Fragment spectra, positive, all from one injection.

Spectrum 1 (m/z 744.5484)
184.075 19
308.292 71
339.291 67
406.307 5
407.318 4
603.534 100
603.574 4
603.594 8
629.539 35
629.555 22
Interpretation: Composition C41H79NO8P+; not identified further. Likely class: Glycerophospholipids. tR 8.6 min.
Peak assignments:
  339.291 = C21H39O3+
  406.307 = C21H45NO4P+
  407.318 = C25H43O4+
  603.534 = C39H71O4+

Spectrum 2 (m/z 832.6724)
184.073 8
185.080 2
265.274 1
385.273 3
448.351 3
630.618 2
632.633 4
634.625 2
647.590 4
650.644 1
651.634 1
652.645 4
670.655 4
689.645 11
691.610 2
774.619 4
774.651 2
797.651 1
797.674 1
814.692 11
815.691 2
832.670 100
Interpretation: PC 39:0, C47H94NO8P, [M+H]+; phosphatidylcholine by its class-specific fragments. Sum composition; the individual chains are not resolved. tR 8.2 min.
Peak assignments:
  184.073 = C5H15NO4P+
  185.080 = C9H13O4+
  630.618 = C42H80NO2+
  632.633 = C42H82NO2+
  634.625 = C45H80N+
  650.644 = C42H84NO3+
  651.634 = C42H83O4+
  652.645 = C45H82NO+
  689.645 = C45H85O4+

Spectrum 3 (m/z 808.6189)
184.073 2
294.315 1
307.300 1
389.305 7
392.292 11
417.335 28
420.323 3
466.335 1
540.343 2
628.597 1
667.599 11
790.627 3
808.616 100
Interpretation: Composition C47H87NO7P+; not identified further. Likely class: Glycerophospholipids. tR 8.2 min.
Peak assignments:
  184.073 = C5H15NO4P+
  389.305 = C25H41O3+
  417.335 = C27H45O3+
  540.343 = C29H51NO6P+
  808.616 = C47H87NO7P+ precursor

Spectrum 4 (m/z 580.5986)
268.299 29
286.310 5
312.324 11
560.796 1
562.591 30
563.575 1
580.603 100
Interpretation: Ion C38H78NO2+, likely [M+H]+ of C38H77NO2; structure open. tR 8.5 min.
Peak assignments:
  268.299 = C18H38N+
  286.310 = C18H40NO+
  312.324 = C20H42NO+
  562.591 = C38H76NO+
  580.603 = C38H78NO2+ precursor
Chance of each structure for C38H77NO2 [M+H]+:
  0.29 N-[(2S,3R)-3-hydroxyoctadecan-2-yl]icosanamide, CCCCCCCCCCCCCCCCCCCC(=O)NC(C)C(O)CCCCCCCCCCCCCCC
  0.10 N-(1-hydroxyoctadecan-2-yl)icosanamide, CCCCCCCCCCCCCCCCCCCC(=O)NC(CO)CCCCCCCCCCCCCCCC
  0.61 none of these

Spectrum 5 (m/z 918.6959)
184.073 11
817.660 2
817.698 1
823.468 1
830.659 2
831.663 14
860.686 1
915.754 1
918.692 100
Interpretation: phosphatidylcholine; PC 46:6; C54H96NO8P; [M+H]+. tR 8.4 min.
Peak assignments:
  184.073 = C5H15NO4P+
  831.663 = C51H92O6P+
  860.686 = C52H95NO6P+
  918.692 = C54H97NO8P+ precursor

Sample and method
Run type: pooled QC
Study: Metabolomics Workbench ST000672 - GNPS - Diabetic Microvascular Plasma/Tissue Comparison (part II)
